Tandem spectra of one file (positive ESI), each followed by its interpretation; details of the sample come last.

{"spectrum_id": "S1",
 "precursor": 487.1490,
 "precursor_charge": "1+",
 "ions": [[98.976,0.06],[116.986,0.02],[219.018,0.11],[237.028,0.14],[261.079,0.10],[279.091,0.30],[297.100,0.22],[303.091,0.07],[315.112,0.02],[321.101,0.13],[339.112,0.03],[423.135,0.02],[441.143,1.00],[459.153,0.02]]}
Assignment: Unknown. Elutes at 92 s.

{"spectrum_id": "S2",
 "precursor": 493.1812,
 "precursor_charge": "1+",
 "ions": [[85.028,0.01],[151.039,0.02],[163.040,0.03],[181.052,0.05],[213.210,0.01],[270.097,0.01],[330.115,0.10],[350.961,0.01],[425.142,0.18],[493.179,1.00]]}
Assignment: Unknown. Elutes at 110 s.

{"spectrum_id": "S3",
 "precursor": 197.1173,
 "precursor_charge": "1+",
 "ions": [[81.070,0.10,"C6H9+ (loss of C5H8O3)"],[93.070,0.07,"C7H9+ (loss of C4H8O3)"],[95.086,0.04,"C7H11+ (loss of C4H6O3)"],[97.065,0.03],[99.044,0.06,"C5H7O2+ (loss of C6H10O)"],[105.070,0.07,"C8H9+ (loss of C3H8O3)"],[107.086,0.17,"C8H11+ (loss of C3H6O3)"],[109.065,0.07,"C7H9O+ (loss of C4H8O2)"],[109.101,0.07,"C8H13+ (loss of C3H4O3)"],[119.085,0.07,"C9H11+ (loss of C2H6O3)"],[123.081,0.05,"C8H11O+ (loss of C3H6O2)"],[123.117,0.03],[125.060,0.97,"C7H9O2+ (loss of C4H8O)"],[127.039,0.35,"C6H7O3+ (loss of C5H10)"],[133.101,0.25,"C10H13+ (loss of CH2O2 + H2O)"],[135.117,0.19,"C10H15+ (loss of CH2O3)"],[137.060,1.00,"C8H9O2+ (loss of C3H8O)"],[137.096,0.10,"C9H13O+ (loss of C2H4O2)"],[151.112,0.09,"C10H15O+ (loss of CH2O2)"],[161.096,0.31,"C11H13O+ (loss of 2 H2O)"],[179.107,0.57,"C11H15O2+ (loss of H2O)"],[197.117,0.34,"C11H17O3+ (precursor)"]]}
Assignment: The ion is C11H17O3+. Estimated probability 1.00. Elutes at 122 s.

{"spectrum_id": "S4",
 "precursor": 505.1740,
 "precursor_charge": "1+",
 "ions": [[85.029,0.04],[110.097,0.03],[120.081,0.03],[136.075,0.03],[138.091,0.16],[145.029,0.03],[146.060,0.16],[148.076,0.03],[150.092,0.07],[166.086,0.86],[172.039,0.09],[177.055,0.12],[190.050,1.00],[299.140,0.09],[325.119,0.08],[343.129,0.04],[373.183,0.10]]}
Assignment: Not annotated. Elutes at 125 s.

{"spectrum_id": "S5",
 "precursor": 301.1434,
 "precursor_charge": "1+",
 "ions": [[81.070,0.09,"C6H9+"],[107.086,0.11,"C8H11+ (loss of C10H10O4)"],[109.101,0.13,"C8H13+ (loss of C10H8O4)"],[121.065,0.08,"C8H9O+ (loss of C10H12O3)"],[121.101,0.09,"C9H13+ (loss of C9H8O4)"],[135.044,0.34,"C8H7O2+ (loss of C10H14O2)"],[137.060,0.15,"C8H9O2+ (loss of C10H12O2)"],[163.039,0.60,"C9H7O3+ (loss of C9H14O)"],[175.075,0.20,"C11H11O2+ (loss of C7H10O2)"],[177.091,1.00,"C11H13O2+ (loss of C7H8O2)"],[181.050,0.12,"C9H9O4+ (loss of C9H12)"],[193.086,0.09,"C11H13O3+ (loss of C7H8O)"],[199.076,0.11,"C13H11O2+ (loss of C5H10O2)"],[203.070,0.08,"C12H11O3+ (loss of C6H10O)"],[213.090,0.08,"C14H13O2+ (loss of C4H8O2)"],[215.107,0.08,"C14H15O2+ (loss of C4H6O2)"],[227.143,0.17,"C16H19O+ (loss of C2H2O3)"],[233.081,0.10,"C13H13O4+ (loss of C5H8)"],[255.137,0.32,"C17H19O2+ (loss of CH2O2)"],[273.149,0.25,"C17H21O3+ (loss of CO)"],[283.134,0.17,"C18H19O3+ (loss of H2O)"],[301.146,0.25,"C18H21O4+ (precursor)"]]}
Assignment: The ion is C18H21O4+. Estimated probability 1.00. Elutes at 128 s.

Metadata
Source: Cucumis melo
Acquired on: Q Exactive
Study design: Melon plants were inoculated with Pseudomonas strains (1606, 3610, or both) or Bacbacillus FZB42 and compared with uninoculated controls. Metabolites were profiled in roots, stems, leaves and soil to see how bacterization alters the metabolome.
Material: leaf 5
Treatment: Pseudomonas 1606 and 3610 together
Project: bacterized plants
Keywords: Bacterized plants
